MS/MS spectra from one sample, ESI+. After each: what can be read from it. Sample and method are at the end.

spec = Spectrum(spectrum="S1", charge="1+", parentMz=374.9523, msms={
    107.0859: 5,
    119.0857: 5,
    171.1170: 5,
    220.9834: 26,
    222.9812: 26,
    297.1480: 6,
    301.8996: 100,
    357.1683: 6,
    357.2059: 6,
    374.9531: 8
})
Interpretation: Unknown. RT = 537 s

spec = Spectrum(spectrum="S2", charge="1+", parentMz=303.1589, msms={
    105.0702: (37, "C8H9+"),
    133.1012: 53,
    143.0855: (52, "C11H11+"),
    145.1012: 33,
    157.1012: 34,
    197.1325: (47, "C15H17+"),
    243.1367: 42,
    257.1535: (52, "C17H21O2+"),
    285.1488: (48, "C18H21O3+"),
    303.1589: (100, "precursor")
})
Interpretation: Composition C18H23O4+; not identified further. RT = 538 s

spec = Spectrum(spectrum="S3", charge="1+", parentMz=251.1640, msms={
    107.0859: (46, "C8H11+"),
    121.1014: 42,
    131.0856: (42, "C10H11+"),
    145.1013: 49,
    173.1326: (100, "C13H17+"),
    191.1066: (50, "C12H15O2+"),
    191.1430: (61, "C13H19O+"),
    205.1586: (44, "C14H21O+"),
    233.1535: (91, "C15H21O2+"),
    251.1638: (93, "precursor")
})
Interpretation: C15H23O3+; most likely C15H22O3 as [M+H]+. No structure assigned. RT = 539 s

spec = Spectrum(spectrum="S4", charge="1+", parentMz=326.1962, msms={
    111.0808: (100, "C7H11O+"),
    135.0805: (34, "C9H11O+"),
    163.0755: (28, "C10H11O2+"),
    175.0754: (36, "C11H11O2+"),
    189.0909: 23,
    193.0861: (45, "C11H13O3+"),
    235.0964: 33,
    245.1537: (23, "C16H21O2+"),
    291.1593: (25, "C17H23O4+"),
    309.1695: 23
})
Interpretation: C17H28NO5+; most likely C17H24O5 as [M+NH4]+. No structure assigned. RT = 540 s

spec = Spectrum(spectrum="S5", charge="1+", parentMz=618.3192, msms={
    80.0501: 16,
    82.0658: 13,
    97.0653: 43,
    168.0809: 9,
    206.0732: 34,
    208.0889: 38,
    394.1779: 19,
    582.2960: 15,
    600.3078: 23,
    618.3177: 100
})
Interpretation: Not annotated. RT = 542 s

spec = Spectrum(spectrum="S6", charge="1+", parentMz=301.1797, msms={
    95.0861: (18, "C7H11+"),
    107.0860: (18, "C8H11+"),
    121.1015: 23,
    123.1171: (17, "C9H15+"),
    135.0806: (20, "C9H11O+"),
    185.0961: (21, "C13H13O+"),
    237.1645: (17, "C18H21+"),
    255.1742: 23,
    283.1694: (59, "C19H23O2+"),
    301.1802: (100, "precursor")
})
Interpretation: Composition C19H25O3+; not identified further. RT = 544 s

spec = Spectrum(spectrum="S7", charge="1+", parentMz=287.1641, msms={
    119.0857: (18, "C9H11+"),
    145.1013: 17,
    157.1012: 17,
    171.0806: (15, "C12H11O+"),
    185.1328: (19, "C14H17+"),
    187.1117: (15, "C13H15O+"),
    227.1431: (25, "C16H19O+"),
    241.1587: (50, "C17H21O+"),
    269.1541: (32, "C18H21O2+"),
    287.1646: (100, "precursor")
})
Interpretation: Composition C18H23O3+; not identified further. RT = 544 s

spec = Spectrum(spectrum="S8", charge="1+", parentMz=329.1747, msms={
    91.0548: (11, "C7H7+"),
    107.0860: (11, "C8H11+"),
    119.0857: (12, "C9H11+"),
    135.0807: (13, "C9H11O+"),
    163.0754: (26, "C10H11O2+"),
    191.0704: (100, "C11H11O3+"),
    269.1541: (15, "C18H21O2+"),
    283.1696: (14, "C19H23O2+"),
    311.1645: (35, "C20H23O3+"),
    329.1748: (54, "precursor")
})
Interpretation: Composition C20H25O4+; not identified further. RT = 545 s

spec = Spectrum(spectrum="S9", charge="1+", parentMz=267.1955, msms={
    81.0706: (38, "C6H9+"),
    93.0704: (33, "C7H9+"),
    95.0497: (54, "C6H7O+"),
    95.0860: (30, "C7H11+"),
    107.0859: (30, "C8H11+"),
    147.1171: (29, "C11H15+"),
    207.1376: 30,
    235.1330: 31,
    249.1849: (100, "C16H25O2+"),
    267.1962: (62, "precursor")
})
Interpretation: Composition C16H27O3+; not identified further. RT = 545 s

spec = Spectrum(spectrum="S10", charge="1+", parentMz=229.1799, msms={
    81.0705: (43, "C6H9+"),
    83.0861: (39, "C6H11+"),
    95.0861: (100, "C7H11+"),
    109.1016: (75, "C8H13+"),
    119.0859: (22, "C9H11+"),
    123.1171: (24, "C9H15+"),
    133.1012: 19,
    135.1169: (25, "C10H15+"),
    175.1483: (28, "C13H19+"),
    229.1805: (45, "precursor")
})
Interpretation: Composition C13H25O3+; not identified further. RT = 547 s

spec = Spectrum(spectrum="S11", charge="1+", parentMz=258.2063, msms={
    81.0705: (11, "C6H9+"),
    95.0860: (10, "C7H11+"),
    121.1014: 9,
    163.1481: (22, "C12H19+"),
    173.1325: (9, "C13H17+"),
    180.1746: (24, "C12H22N+"),
    181.1586: (10, "C12H21O+"),
    208.1695: (11, "C13H22NO+"),
    223.1693: (9, "C14H23O2+"),
    226.1801: (100, "C13H24NO2+")
})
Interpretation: C14H28NO3+; most likely C14H27NO3 as [M+H]+. No structure assigned. Likely class: Fatty Acyls. RT = 547 s.
Possible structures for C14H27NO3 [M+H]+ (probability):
COC(=O)CCCCCCCCCCCC(N)=O (in silico), p=0.09
14-amino-14-oxotetradecanoic acid, NC(=O)CCCCCCCCCCCCC(=O)O (in silico), p=0.03
something else, p=0.88

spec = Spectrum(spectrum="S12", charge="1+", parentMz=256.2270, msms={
    81.0705: (23, "C6H9+"),
    95.0860: (29, "C7H11+"),
    109.1014: (27, "C8H13+"),
    112.1125: (13, "C7H14N+"),
    123.1171: (11, "C9H15+"),
    140.1434: (8, "C9H18N+"),
    196.2061: (100, "C13H26N+"),
    210.0636: 9,
    238.0946: 41,
    238.2162: 34
})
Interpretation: C15H30NO2+; most likely C15H29NO2 as [M+H]+. No structure assigned. RT = 548 s

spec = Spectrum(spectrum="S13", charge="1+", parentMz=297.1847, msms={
    119.0858: (47, "C9H11+"),
    145.1013: 55,
    159.1169: (49, "C12H15+"),
    163.1116: (37, "C11H15O+"),
    187.1117: (35, "C13H15O+"),
    191.1065: (36, "C12H15O2+"),
    205.1223: (43, "C13H17O2+"),
    247.1694: (100, "C16H23O2+"),
    279.1988: 34,
    297.1848: (80, "precursor")
})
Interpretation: Composition C20H25O2+; not identified further. RT = 548 s

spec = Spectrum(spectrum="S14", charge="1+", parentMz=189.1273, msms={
    105.0703: (12, "C8H9+"),
    119.0858: (14, "C9H11+"),
    133.1014: 13,
    143.0854: (9, "C11H11+"),
    147.0805: (19, "C10H11O+"),
    147.1169: (14, "C11H15+"),
    161.0958: (12, "C11H13O+"),
    171.1169: (21, "C13H15+"),
    174.1042: (10, "C12H14O+•"),
    189.1274: (100, "precursor")
})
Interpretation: Composition C13H17O+; not identified further. RT = 551 s

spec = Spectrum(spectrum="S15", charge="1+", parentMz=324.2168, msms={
    95.0860: (7, "C7H11+"),
    97.0652: (12, "C6H9O+"),
    109.0651: (6, "C7H9O+"),
    113.0963: (22, "C7H13O+"),
    151.0753: (8, "C9H11O2+"),
    155.1066: (100, "C9H15O2+"),
    193.1586: (4, "C13H21O+"),
    205.1222: (6, "C13H17O2+"),
    231.1377: (9, "C15H19O2+"),
    249.1483: 8
})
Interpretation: C18H30NO4+; most likely C18H26O4 as [M+NH4]+. No structure assigned. RT = 552 s

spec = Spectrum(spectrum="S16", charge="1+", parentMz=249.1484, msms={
    119.0857: (20, "C9H11+"),
    133.1013: 19,
    143.0854: (18, "C11H11+"),
    161.0960: (18, "C11H13O+"),
    171.1168: (62, "C13H15+"),
    175.1116: (17, "C12H15O+"),
    189.1274: (70, "C13H17O+"),
    217.1223: (100, "C14H17O2+"),
    231.1381: (24, "C15H19O2+"),
    249.1490: (44, "precursor")
})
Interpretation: Composition C15H21O3+; not identified further. RT = 553 s

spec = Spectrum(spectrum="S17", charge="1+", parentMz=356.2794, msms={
    82.0657: 15,
    109.0651: (100, "C7H9O+"),
    145.1014: 14,
    159.1172: (14, "C12H15+"),
    190.1225: (20, "C12H16NO+"),
    229.1225: 17,
    261.1490: 15,
    289.1441: 12,
    307.1543: 16,
    339.2157: 14
})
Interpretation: Composition C20H38NO4+; not identified further. RT = 553 s

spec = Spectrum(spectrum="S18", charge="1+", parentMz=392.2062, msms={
    93.0704: (20, "C7H9+"),
    149.0233: (43, "C8H5O3+"),
    297.1487: (36, "C19H21O3+"),
    325.1450: (50, "C20H21O4+"),
    329.1745: 20,
    343.1547: (100, "C20H23O5+"),
    357.1714: (24, "C21H25O5+"),
    357.2061: 27,
    361.1646: (85, "C20H25O6+"),
    375.1778: 23
})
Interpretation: C21H30NO6+; most likely C21H26O6 as [M+NH4]+. No structure assigned. RT = 554 s

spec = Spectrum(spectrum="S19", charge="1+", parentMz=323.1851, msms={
    95.0861: (62, "C7H11+"),
    119.0860: (59, "C9H11+"),
    155.1068: (80, "C9H15O2+"),
    171.1167: (68, "C13H15+"),
    217.1223: (57, "C14H17O2+"),
    231.1378: (68, "C15H19O2+"),
    245.1541: (100, "C16H21O2+"),
    263.1621: 59,
    273.1486: (55, "C17H21O3+"),
    291.1594: (64, "C17H23O4+")
})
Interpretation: Composition C18H27O5+; not identified further. RT = 554 s

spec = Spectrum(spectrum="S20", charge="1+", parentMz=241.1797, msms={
    91.0547: (18, "C7H7+"),
    95.0860: (21, "C7H11+"),
    121.1014: 26,
    133.1013: 100,
    139.1118: (17, "C9H15O+"),
    149.1326: (16, "C11H17+"),
    159.1169: (18, "C12H15+"),
    187.1481: (60, "C14H19+"),
    205.1587: (29, "C14H21O+"),
    223.1692: (90, "C14H23O2+")
})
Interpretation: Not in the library, but it fragments like FA 18:2;O offset by -56.0626 = -C4H8. 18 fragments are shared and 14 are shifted. Ion C14H25O3+, neutral C14H24O3. The link is tentative. RT = 554 s

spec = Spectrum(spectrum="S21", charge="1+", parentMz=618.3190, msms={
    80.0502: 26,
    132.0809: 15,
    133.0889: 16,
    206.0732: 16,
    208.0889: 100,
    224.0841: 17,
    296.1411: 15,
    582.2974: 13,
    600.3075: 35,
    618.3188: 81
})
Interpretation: Unassigned. RT = 557 s

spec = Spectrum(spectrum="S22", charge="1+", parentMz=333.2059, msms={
    107.0859: (25, "C8H11+"),
    119.0857: (22, "C9H11+"),
    145.1013: 21,
    157.1012: 25,
    159.1169: (24, "C12H15+"),
    171.1167: (21, "C13H15+"),
    273.1485: (20, "C17H21O3+"),
    315.1587: 22,
    315.1956: (40, "C20H27O3+"),
    333.2061: (100, "precursor")
})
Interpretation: Composition C20H29O4+; not identified further. RT = 559 s

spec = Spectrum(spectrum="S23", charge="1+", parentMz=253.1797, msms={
    81.0705: (48, "C6H9+"),
    93.0704: (68, "C7H9+"),
    95.0861: (65, "C7H11+"),
    107.0859: (62, "C8H11+"),
    119.0858: (67, "C9H11+"),
    121.1015: 55,
    133.1013: 100,
    147.1169: (51, "C11H15+"),
    189.1637: (72, "C14H21+"),
    235.1691: (62, "C15H23O2+")
})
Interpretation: Composition C15H25O3+; not identified further. RT = 560 s

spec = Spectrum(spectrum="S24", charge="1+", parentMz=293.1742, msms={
    119.0857: (39, "C9H11+"),
    145.1011: 43,
    159.1170: (45, "C12H15+"),
    187.1117: (43, "C13H15O+"),
    215.1431: (45, "C15H19O+"),
    219.1378: (50, "C14H19O2+"),
    233.1170: 47,
    233.1535: (46, "C15H21O2+"),
    261.1481: 43,
    293.1744: (100, "precursor")
})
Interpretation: Composition C17H25O4+; not identified further. RT = 560 s

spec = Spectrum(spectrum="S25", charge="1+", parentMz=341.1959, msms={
    95.0860: (72, "C7H11+"),
    105.0702: (47, "C8H9+"),
    123.1169: (51, "C9H15+"),
    161.1325: (100, "C12H17+"),
    175.1482: (56, "C13H19+"),
    203.1431: (91, "C14H19O+"),
    231.1378: (53, "C15H19O2+"),
    235.1691: (65, "C15H23O2+"),
    263.1639: 46,
    281.1754: (44, "C16H25O4+")
})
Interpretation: C18H29O6+; most likely C18H28O6 as [M+H]+. No structure assigned. RT = 562 s

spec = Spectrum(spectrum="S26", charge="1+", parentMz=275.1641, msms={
    119.0857: (24, "C9H11+"),
    159.1171: (21, "C12H15+"),
    173.0962: (20, "C12H13O+"),
    173.1327: (21, "C13H17+"),
    201.1277: (28, "C14H17O+"),
    215.1071: (39, "C14H15O2+"),
    215.1428: (36, "C15H19O+"),
    243.1377: 26,
    257.1536: (36, "C17H21O2+"),
    275.1644: (100, "precursor")
})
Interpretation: Composition C17H23O3+; not identified further. RT = 563 s

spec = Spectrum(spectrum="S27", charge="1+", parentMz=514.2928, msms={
    86.0969: (26, "C5H12N+"),
    104.1073: (89, "C5H14NO+"),
    124.9999: (12, "C2H6O4P+"),
    184.0733: (100, "C5H15NO4P+"),
    496.2820: 7,
    514.2927: (12, "precursor")
})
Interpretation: Lipid: LPC 18:5 (C26H44NO7P, [M+H]+). RT = 563 s

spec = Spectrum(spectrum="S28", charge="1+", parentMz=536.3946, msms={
    95.0860: (6, "C7H11+"),
    121.1014: 4,
    156.1020: (7, "C8H14NO2+"),
    250.2164: (4, "C16H28NO+"),
    324.2532: 8,
    444.3472: (16, "C28H46NO3+"),
    462.3578: (8, "C28H48NO4+"),
    500.3734: (10, "C31H50NO4+"),
    518.3840: (36, "C31H52NO5+"),
    536.3948: (100, "precursor")
})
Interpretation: Composition C31H54NO6+; not identified further. RT = 564 s

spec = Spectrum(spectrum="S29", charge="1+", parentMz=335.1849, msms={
    95.0860: (70, "C7H11+"),
    107.0859: (74, "C8H11+"),
    119.0859: (80, "C9H11+"),
    133.1012: 65,
    145.1012: 70,
    175.0755: (87, "C11H11O2+"),
    257.1539: (77, "C17H21O2+"),
    289.1333: 83,
    303.1588: 77,
    335.1848: (100, "precursor")
})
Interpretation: Composition C19H27O5+; not identified further. RT = 566 s

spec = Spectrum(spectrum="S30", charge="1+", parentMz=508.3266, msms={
    81.0706: (4, "C6H9+"),
    86.0970: (8, "C5H12N+"),
    104.1074: (100, "C5H14NO+"),
    107.0860: (5, "C8H11+"),
    119.0856: (5, "C9H11+"),
    132.1020: (24, "C6H14NO2+"),
    133.1011: 5,
    178.1073: (6, "C7H16NO4+"),
    472.3063: (6, "C28H42NO5+"),
    508.3284: (71, "precursor")
})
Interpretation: Composition C28H46NO7+; not identified further. RT = 567 s

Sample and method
Source given for the study: environmental samples
MS platform: Q Exactive
Preparation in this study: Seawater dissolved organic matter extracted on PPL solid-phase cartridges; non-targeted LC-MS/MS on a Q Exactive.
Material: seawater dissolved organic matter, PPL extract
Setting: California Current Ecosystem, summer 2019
Extract: PPL solid-phase extraction
Study: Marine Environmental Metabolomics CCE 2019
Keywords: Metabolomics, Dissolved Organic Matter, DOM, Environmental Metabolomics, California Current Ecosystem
